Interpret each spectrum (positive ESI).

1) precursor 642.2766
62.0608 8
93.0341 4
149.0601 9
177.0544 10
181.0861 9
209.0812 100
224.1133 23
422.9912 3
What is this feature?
Ion formula C30H44NO14+; adduct and structure open. Estimated probability 0.95. Eluted at 233 s.
Peaks:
224.1133 C8H18NO6+
209.0812 C11H13O4+
181.0861 C10H13O3+
177.0544 C10H9O3+
149.0601 C9H9O2+

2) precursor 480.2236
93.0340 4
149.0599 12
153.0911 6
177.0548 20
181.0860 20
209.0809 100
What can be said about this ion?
Ion C24H34NO9+, likely [M+NH4]+ of C24H30O9; structure open. Estimated probability 0.96. Eluted at 241 s.
Peaks:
209.0809 C11H13O4+
181.0860 C10H13O3+
177.0548 C10H9O3+
153.0911 C9H13O2+
149.0599 C9H9O2+
93.0340 C6H5O+

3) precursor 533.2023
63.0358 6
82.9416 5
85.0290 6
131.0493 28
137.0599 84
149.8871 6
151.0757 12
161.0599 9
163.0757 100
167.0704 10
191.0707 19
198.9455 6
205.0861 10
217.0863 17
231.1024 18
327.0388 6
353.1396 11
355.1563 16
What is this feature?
Ion formula C27H33O11+; adduct and structure open. Estimated probability 0.95. Eluted at 259 s.
Peaks:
355.1563 C21H23O5+
353.1396 C21H21O5+
231.1024 C14H15O3+
217.0863 C13H13O3+
205.0861 C12H13O3+
191.0707 C11H11O3+
167.0704 C9H11O3+
163.0757 C10H11O2+
161.0599 C10H9O2+
151.0757 C9H11O2+
137.0599 C8H9O2+
131.0493 C9H7O+
85.0290 C4H5O2+

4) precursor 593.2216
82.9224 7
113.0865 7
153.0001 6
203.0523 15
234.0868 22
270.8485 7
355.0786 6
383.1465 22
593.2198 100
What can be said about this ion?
Ion C27H38NaO13+, likely [M+Na]+ of C27H38O13; structure open. Likely class: Lignan glycosides. Estimated probability 0.93. Eluted at 269 s.
Peaks:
593.2198 C27H38NaO13+ (precursor)
383.1465 C20H24NaO6+
355.0786 C17H16NaO7+
234.0868 C11H15NaO4+•
203.0523 C6H12NaO6+
Ranked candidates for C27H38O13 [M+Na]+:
Rourinoside, COc1cc(C(OC2OC(CO)C(O)C(O)C2O)C(CO)Oc2c(OC)cc(CCCO)cc2OC)ccc1O 0.48
COc1cc(C(O)C(CO)Oc2c(OC)cc(CCCO)cc2OC)ccc1OC1OC(CO)C(O)C(O)C1O 0.04
something else 0.48

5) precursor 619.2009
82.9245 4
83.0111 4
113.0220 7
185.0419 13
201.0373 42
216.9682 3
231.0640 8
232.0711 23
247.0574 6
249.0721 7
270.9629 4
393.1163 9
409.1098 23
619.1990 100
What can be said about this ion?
Ion C28H36NaO14+, likely [M+Na]+ of C28H36O14; structure open. Estimated probability 0.97. Eluted at 270 s.
Peaks:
619.1990 C28H36NaO14+ (precursor)
409.1098 C17H22NaO10+
393.1163 C17H22NaO9+
247.0574 C11H12NaO5+
232.0711 C11H13NaO4+•
231.0640 C11H12NaO4+
201.0373 C6H10NaO6+
185.0419 C6H10NaO5+
113.0220 C3H6NaO3+
83.0111 C2H4NaO2+

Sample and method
Sample origin: Lolium multiflorum
Acquired on: Orbitrap Fusion
This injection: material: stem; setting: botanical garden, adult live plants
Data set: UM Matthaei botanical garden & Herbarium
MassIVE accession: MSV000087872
